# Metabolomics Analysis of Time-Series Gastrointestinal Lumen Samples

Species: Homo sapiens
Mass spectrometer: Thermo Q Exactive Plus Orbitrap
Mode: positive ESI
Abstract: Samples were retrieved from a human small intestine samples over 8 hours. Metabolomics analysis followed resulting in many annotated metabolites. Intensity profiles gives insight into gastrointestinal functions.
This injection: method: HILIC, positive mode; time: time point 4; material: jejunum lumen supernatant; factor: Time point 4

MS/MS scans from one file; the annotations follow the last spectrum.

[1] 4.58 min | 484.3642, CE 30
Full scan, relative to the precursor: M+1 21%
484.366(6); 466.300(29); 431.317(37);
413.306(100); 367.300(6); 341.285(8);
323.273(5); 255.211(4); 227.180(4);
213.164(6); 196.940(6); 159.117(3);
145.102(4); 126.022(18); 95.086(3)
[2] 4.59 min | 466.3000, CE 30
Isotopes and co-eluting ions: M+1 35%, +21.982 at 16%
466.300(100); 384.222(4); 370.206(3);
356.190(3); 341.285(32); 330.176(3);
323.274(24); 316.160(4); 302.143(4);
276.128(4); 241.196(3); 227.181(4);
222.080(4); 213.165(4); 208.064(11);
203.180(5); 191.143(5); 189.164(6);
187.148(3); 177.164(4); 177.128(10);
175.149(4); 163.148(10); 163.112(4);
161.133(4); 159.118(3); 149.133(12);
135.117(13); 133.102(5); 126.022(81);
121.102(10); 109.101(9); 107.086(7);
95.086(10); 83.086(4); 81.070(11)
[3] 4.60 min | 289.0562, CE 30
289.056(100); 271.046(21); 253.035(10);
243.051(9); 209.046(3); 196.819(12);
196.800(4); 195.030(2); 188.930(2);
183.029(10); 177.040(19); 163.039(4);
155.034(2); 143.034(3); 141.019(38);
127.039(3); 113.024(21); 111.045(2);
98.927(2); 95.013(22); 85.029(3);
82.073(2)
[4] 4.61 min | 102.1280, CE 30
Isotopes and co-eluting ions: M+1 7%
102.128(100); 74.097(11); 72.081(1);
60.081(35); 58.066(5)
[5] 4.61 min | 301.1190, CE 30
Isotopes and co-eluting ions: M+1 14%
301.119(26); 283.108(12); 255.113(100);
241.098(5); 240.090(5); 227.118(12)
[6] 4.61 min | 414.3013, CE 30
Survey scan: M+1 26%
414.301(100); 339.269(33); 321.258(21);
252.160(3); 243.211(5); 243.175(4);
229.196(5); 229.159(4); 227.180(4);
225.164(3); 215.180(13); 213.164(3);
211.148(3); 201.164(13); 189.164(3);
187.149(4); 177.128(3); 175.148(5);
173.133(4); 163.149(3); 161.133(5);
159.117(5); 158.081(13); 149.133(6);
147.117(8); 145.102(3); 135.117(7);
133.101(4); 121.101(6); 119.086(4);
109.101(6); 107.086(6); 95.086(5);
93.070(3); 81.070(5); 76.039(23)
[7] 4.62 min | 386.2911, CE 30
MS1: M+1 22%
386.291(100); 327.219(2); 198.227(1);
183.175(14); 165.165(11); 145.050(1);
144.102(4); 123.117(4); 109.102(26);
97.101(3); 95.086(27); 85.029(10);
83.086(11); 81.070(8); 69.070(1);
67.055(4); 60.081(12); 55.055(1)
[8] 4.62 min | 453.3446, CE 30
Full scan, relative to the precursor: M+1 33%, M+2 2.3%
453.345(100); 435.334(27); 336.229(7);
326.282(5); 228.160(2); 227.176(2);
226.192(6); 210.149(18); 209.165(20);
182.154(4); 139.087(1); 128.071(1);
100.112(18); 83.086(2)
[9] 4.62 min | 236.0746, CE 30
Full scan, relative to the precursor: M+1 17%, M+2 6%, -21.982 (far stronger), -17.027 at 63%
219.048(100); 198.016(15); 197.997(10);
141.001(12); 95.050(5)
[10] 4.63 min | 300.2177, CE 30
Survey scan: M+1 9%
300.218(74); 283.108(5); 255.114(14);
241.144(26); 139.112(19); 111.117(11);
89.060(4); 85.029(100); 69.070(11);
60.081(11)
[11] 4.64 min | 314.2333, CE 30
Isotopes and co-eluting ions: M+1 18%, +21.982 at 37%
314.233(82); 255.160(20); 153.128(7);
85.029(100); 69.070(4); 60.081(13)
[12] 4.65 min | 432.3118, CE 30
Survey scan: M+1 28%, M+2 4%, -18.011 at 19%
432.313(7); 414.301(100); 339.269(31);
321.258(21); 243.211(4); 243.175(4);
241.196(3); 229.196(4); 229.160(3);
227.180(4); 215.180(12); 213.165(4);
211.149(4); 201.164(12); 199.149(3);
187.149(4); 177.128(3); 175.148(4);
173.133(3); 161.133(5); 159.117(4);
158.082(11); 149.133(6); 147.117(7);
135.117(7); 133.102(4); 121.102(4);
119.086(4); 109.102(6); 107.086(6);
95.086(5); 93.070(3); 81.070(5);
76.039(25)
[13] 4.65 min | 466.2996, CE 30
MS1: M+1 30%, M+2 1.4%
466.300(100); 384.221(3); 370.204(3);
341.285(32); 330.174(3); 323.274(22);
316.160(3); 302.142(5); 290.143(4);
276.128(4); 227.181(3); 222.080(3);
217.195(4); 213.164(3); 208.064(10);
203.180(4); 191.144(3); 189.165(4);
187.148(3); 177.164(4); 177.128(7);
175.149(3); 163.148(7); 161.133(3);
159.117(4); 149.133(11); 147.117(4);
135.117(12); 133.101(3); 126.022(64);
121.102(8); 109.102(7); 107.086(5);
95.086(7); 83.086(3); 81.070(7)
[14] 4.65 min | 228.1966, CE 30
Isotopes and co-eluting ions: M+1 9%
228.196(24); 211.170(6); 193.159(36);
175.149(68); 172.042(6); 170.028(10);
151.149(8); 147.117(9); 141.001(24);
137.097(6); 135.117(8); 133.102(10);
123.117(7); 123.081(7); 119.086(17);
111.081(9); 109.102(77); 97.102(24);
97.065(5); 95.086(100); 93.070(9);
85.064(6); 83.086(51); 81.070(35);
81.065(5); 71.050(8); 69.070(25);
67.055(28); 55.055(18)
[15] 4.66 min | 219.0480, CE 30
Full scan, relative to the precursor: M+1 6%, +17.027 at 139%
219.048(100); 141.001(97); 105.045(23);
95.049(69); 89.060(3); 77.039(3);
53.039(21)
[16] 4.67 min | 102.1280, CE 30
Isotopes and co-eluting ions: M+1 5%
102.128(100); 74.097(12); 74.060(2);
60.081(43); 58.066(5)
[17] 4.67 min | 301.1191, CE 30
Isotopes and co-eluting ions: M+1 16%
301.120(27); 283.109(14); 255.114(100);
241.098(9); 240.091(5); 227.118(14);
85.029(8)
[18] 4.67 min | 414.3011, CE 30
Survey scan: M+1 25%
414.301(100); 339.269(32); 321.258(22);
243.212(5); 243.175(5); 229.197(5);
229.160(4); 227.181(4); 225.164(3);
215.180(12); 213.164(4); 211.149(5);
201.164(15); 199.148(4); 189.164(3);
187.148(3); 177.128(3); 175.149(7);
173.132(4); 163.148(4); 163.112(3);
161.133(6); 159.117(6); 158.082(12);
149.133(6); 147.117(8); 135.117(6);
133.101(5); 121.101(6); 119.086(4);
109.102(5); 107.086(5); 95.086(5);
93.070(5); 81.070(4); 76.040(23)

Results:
1 (484.3642): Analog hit: trihydroxycholestanoic acid | CC(CCCC(C)C1CCC2C3C(O)CC4CC(O)CCC4(C)C3CC(O)C12C)C(=O)O | [M+NH4]+ | delta +15.9949 | +O. (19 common, 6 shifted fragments) That gives C27H46O6 ([M+NH4]+). The link is tentative.
Peaks: 484.366 C27H50NO6+ (precursor) | 431.317 C27H43O4+ (2 H2O + NH3 lost) | 413.306 C27H41O3+ (H9NO3 lost) | 255.211 C19H27+ | 227.180 C17H23+ | 213.164 C16H21+ | 159.117 C12H15+ | 145.102 C11H13+ | 95.086 C7H11+
2 (466.3000): The ion is C26H44NO4S+.
Peaks: 466.300 C26H44NO4S+ (precursor) | 384.222 C20H34NO4S+ (C6H10 lost) | 370.206 C19H32NO4S+ (C7H12 lost) | 356.190 C18H30NO4S+ (C8H14 lost) | 341.285 C24H37O+ (C2H7NO3S lost) | 323.274 C24H35+ (C2H9NO4S lost) | 302.143 C14H24NO4S+ (C12H20 lost) | 276.128 C12H22NO4S+ (C14H22 lost) | 241.196 C18H25+ | 227.181 C17H23+ | 222.080 C8H16NO4S+ | 213.165 C16H21+ | 208.064 C7H14NO4S+ | 203.180 C15H23+ | 191.143 C13H19O+ | 189.164 C14H21+ | 177.164 C13H21+ | 177.128 C12H17O+ | 175.149 C13H19+ | 163.148 C12H19+ | 163.112 C11H15O+ | 161.133 C12H17+ | 159.118 C12H15+ | 149.133 C11H17+ | 135.117 C10H15+ | 133.102 C10H13+ | 126.022 C2H8NO3S+ | 121.102 C9H13+ | 109.101 C8H13+ | 107.086 C8H11+ | 95.086 C7H11+ | 83.086 C6H11+ | 81.070 C6H9+
3 (289.0562): The ion is C11H13O9+.
Peaks: 289.056 C11H13O9+ (precursor) | 271.046 C11H11O8+ (H2O lost) | 253.035 C11H9O7+ (2 H2O lost) | 243.051 C10H11O7+ (CH2O2 lost) | 209.046 C10H9O5+ (CH4O4 lost) | 183.029 C8H7O5+ (C3H6O4 lost) | 177.040 C6H9O6+ (C5H4O3 lost) | 163.039 C9H7O3+ (C2H6O6 lost) | 155.034 C7H7O4+ (C4H6O5 lost) | 143.034 C6H7O4+ (C5H6O5 lost) | 141.019 C6H5O4+ (C5H8O5 lost) | 127.039 C6H7O3+ (C5H6O6 lost) | 113.024 C5H5O3+ (C6H8O6 lost) | 111.045 C6H7O2+ (C5H6O7 lost) | 95.013 C5H3O2+ (C6H10O7 lost) | 85.029 C4H5O2+
4 (102.1280): The ion is C6H16N+.
Peaks: 102.128 C6H16N+ (precursor) | 74.097 C4H12N+ (C2H4 lost) | 72.081 C4H10N+ (C2H6 lost) | 60.081 C3H10N+ (C3H6 lost) | 58.066 C3H8N+ (C3H8 lost)
5 (301.1190): Likely formula C16H16N2O4 ([M+H]+, ion C16H17N2O4+).
Ranked candidates for C16H16N2O4 [M+H]+: C=CC1=C(C)C(=CC2=C(C)C(=CCC(=O)O)C(=O)N2)NC1=O (in silico) 0.05 | C=CC1=C(C)C(=O)NC1=CC1=C(C)C(=CCC(=O)O)C(=O)N1 (in silico) 0.05 | something else 0.90
Peaks: 301.119 C16H17N2O4+ (precursor) | 283.108 C16H15N2O3+ (H2O lost) | 255.113 C15H15N2O2+ (CH2O2 lost) | 241.098 C14H13N2O2+ (C2H4O2 lost) | 227.118 C14H15N2O+ (C2H2O3 lost)
6 (414.3013): The ion is C26H40NO3+. Class: Steroids and steroid derivatives.
Peaks: 414.301 C26H40NO3+ (precursor) | 339.269 C24H35O+ (C2H5NO2 lost) | 321.258 C24H33+ (C2H7NO3 lost) | 252.160 C14H22NO3+ (C12H18 lost) | 243.211 C18H27+ (C8H13NO3 lost) | 243.175 C17H23O+ (C9H17NO2 lost) | 229.196 C17H25+ (C9H15NO3 lost) | 229.159 C16H21O+ (C10H19NO2 lost) | 227.180 C17H23+ (C9H17NO3 lost) | 225.164 C17H21+ (C9H19NO3 lost) | 215.180 C16H23+ (C10H17NO3 lost) | 213.164 C16H21+ | 211.148 C16H19+ | 201.164 C15H21+ | 189.164 C14H21+ | 187.149 C14H19+ | 177.128 C12H17O+ | 175.148 C13H19+ | 173.133 C13H17+ | 163.149 C12H19+ | 161.133 C12H17+ | 159.117 C12H15+ | 158.081 C7H12NO3+ | 149.133 C11H17+ | 147.117 C11H15+ | 145.102 C11H13+ | 135.117 C10H15+ | 133.101 C10H13+ | 121.101 C9H13+ | 119.086 C9H11+ | 109.101 C8H13+ | 107.086 C8H11+ | 95.086 C7H11+ | 93.070 C7H9+ | 81.070 C6H9+ | 76.039 C2H6NO2+
7 (386.2911): The ion is C21H40NO5+.
Peaks: 386.291 C21H40NO5+ (precursor) | 183.175 C12H23O+ | 165.165 C12H21+ | 145.050 C6H9O4+ | 144.102 C7H14NO2+ | 123.117 C9H15+ | 109.102 C8H13+ | 97.101 C7H13+ | 95.086 C7H11+ | 85.029 C4H5O2+ | 83.086 C6H11+ | 81.070 C6H9+ | 69.070 C5H9+ | 67.055 C5H7+ | 60.081 C3H10N+
8 (453.3446): The ion is C24H45N4O4+.
Peaks: 453.345 C24H45N4O4+ (precursor) | 435.334 C24H43N4O3+ (H2O lost) | 336.229 C18H30N3O3+ (C6H15NO lost) | 326.282 C18H36N3O2+ (C6H9NO2 lost) | 228.160 C12H22NO3+ | 227.176 C12H23N2O2+ | 226.192 C12H24N3O+ | 210.149 C12H20NO2+ | 209.165 C12H21N2O+ | 182.154 C11H20NO+ | 139.087 C7H11N2O+ | 128.071 C6H10NO2+ | 100.112 C6H14N+ | 83.086 C6H11+
9 (236.0746): The ion is C12H14NO2S+.
Peaks: 219.048 C12H11O2S+ (NH3 lost) | 141.001 C6H5O2S+ (C6H9N lost) | 95.050 C6H7O+ (C6H7NOS lost)
10 (300.2177): Fragments are those of a acylcarnitine. Mass fits CAR 9:1, C16H29NO4, as [M+H]+.
Peaks: 300.218 C16H30NO4+ (precursor) | 241.144 C13H21O4+ (C3H9N lost) | 139.112 C9H15O+ (C7H15NO3 lost) | 111.117 C8H15+ (C8H15NO4 lost) | 85.029 C4H5O2+ | 69.070 C5H9+ | 60.081 C3H10N+
11 (314.2333): CAR 10:1, C17H31NO4, [M+H]+; acylcarnitine by its class-specific fragments.
Peaks: 314.233 C17H32NO4+ (precursor) | 255.160 C14H23O4+ (C3H9N lost) | 153.128 C10H17O+ (C7H15NO3 lost) | 85.029 C4H5O2+ | 60.081 C3H10N+
12 (432.3118): The ion is C26H42NO4+.
Peaks: 432.313 C26H42NO4+ (precursor) | 414.301 C26H40NO3+ (H2O lost) | 339.269 C24H35O+ (C2H7NO3 lost) | 321.258 C24H33+ (C2H9NO4 lost) | 243.211 C18H27+ (C8H15NO4 lost) | 229.196 C17H25+ | 215.180 C16H23+ | 201.164 C15H21+ | 161.133 C12H17+ | 159.117 C12H15+ | 158.082 C7H12NO3+ | 149.133 C11H17+ | 147.117 C11H15+ | 135.117 C10H15+ | 121.102 C9H13+ | 119.086 C9H11+ | 109.102 C8H13+ | 107.086 C8H11+ | 95.086 C7H11+ | 81.070 C6H9+ | 76.039 C2H6NO2+
13 (466.2996): The ion is C26H44NO4S+. Class: Steroids and steroid derivatives.
Peaks: 466.300 C26H44NO4S+ (precursor) | 384.221 C20H34NO4S+ (C6H10 lost) | 370.204 C19H32NO4S+ (C7H12 lost) | 341.285 C24H37O+ (C2H7NO3S lost) | 330.174 C16H28NO4S+ (C10H16 lost) | 323.274 C24H35+ (C2H9NO4S lost) | 316.160 C15H26NO4S+ (C11H18 lost) | 302.142 C14H24NO4S+ (C12H20 lost) | 290.143 C13H24NO4S+ (C13H20 lost) | 276.128 C12H22NO4S+ (C14H22 lost) | 227.181 C17H23+ | 222.080 C8H16NO4S+ | 217.195 C16H25+ | 213.164 C16H21+ | 208.064 C7H14NO4S+ | 203.180 C15H23+ | 191.144 C13H19O+ | 189.165 C14H21+ | 187.148 C14H19+ | 177.164 C13H21+ | 177.128 C12H17O+ | 175.149 C13H19+ | 163.148 C12H19+ | 161.133 C12H17+ | 159.117 C12H15+ | 149.133 C11H17+ | 147.117 C11H15+ | 135.117 C10H15+ | 133.101 C10H13+ | 126.022 C2H8NO3S+ | 121.102 C9H13+ | 109.102 C8H13+ | 107.086 C8H11+ | 95.086 C7H11+ | 83.086 C6H11+ | 81.070 C6H9+
14 (228.1966): The ion is C13H26NO2+. Class: Fatty Acyls.
Peaks: 228.196 C13H26NO2+ (precursor) | 211.170 C13H23O2+ (NH3 lost) | 193.159 C13H21O+ (H2O + NH3 lost) | 175.149 C13H19+ (2 H2O + NH3 lost) | 151.149 C11H19+ (C2H7NO2 lost) | 147.117 C11H15+ (C2H11NO2 lost) | 135.117 C10H15+ (C3H11NO2 lost) | 133.102 C10H13+ (C3H13NO2 lost) | 123.117 C9H15+ (C4H11NO2 lost) | 123.081 C8H11O+ (C5H15NO lost) | 119.086 C9H11+ (C4H15NO2 lost) | 111.081 C7H11O+ (C6H15NO lost) | 109.102 C8H13+ (C5H13NO2 lost) | 97.102 C7H13+ (C6H13NO2 lost) | 97.065 C6H9O+ (C7H17NO lost) | 95.086 C7H11+ (C6H15NO2 lost) | 93.070 C7H9+ (C6H17NO2 lost) | 85.064 C5H9O+ (C8H17NO lost) | 83.086 C6H11+ (C7H15NO2 lost) | 81.070 C6H9+ (C7H17NO2 lost) | 71.050 C4H7O+ (C9H19NO lost) | 69.070 C5H9+ (C8H17NO2 lost) | 67.055 C5H7+ (C8H19NO2 lost) | 55.055 C4H7+ (C9H19NO2 lost)
15 (219.0480): The ion is C12H11O2S+.
Peaks: 219.048 C12H11O2S+ (precursor) | 141.001 C6H5O2S+ (C6H6 lost) | 95.049 C6H7O+ (C6H4OS lost) | 53.039 C4H5+ (C8H6O2S lost)
16 (102.1280): The ion is C6H16N+. Class: Organonitrogen compounds.
Peaks: 102.128 C6H16N+ (precursor) | 74.097 C4H12N+ (C2H4 lost) | 60.081 C3H10N+ (C3H6 lost) | 58.066 C3H8N+ (C3H8 lost)
17 (301.1191): Likely formula C16H16N2O4 ([M+H]+, ion C16H17N2O4+).
Ranked candidates for C16H16N2O4 [M+H]+: C=CC1=C(C)C(=CC2=C(C)C(=CCC(=O)O)C(=O)N2)NC1=O (in silico) 0.05 | C=CC1=C(C)C(=O)NC1=CC1=C(C)C(=CCC(=O)O)C(=O)N1 (in silico) 0.05 | something else 0.90
Peaks: 301.120 C16H17N2O4+ (precursor) | 283.109 C16H15N2O3+ (H2O lost) | 255.114 C15H15N2O2+ (CH2O2 lost) | 241.098 C14H13N2O2+ (C2H4O2 lost) | 227.118 C14H15N2O+ (C2H2O3 lost) | 85.029 C4H5O2+
18 (414.3011): The ion is C26H40NO3+.
Peaks: 414.301 C26H40NO3+ (precursor) | 339.269 C24H35O+ (C2H5NO2 lost) | 321.258 C24H33+ (C2H7NO3 lost) | 243.212 C18H27+ (C8H13NO3 lost) | 243.175 C17H23O+ (C9H17NO2 lost) | 229.160 C16H21O+ (C10H19NO2 lost) | 227.181 C17H23+ (C9H17NO3 lost) | 225.164 C17H21+ (C9H19NO3 lost) | 215.180 C16H23+ (C10H17NO3 lost) | 213.164 C16H21+ | 211.149 C16H19+ | 201.164 C15H21+ | 199.148 C15H19+ | 189.164 C14H21+ | 187.148 C14H19+ | 177.128 C12H17O+ | 175.149 C13H19+ | 173.132 C13H17+ | 163.148 C12H19+ | 163.112 C11H15O+ | 161.133 C12H17+ | 159.117 C12H15+ | 158.082 C7H12NO3+ | 149.133 C11H17+ | 147.117 C11H15+ | 135.117 C10H15+ | 133.101 C10H13+ | 121.101 C9H13+ | 119.086 C9H11+ | 109.102 C8H13+ | 107.086 C8H11+ | 95.086 C7H11+ | 93.070 C7H9+ | 81.070 C6H9+ | 76.040 C2H6NO2+
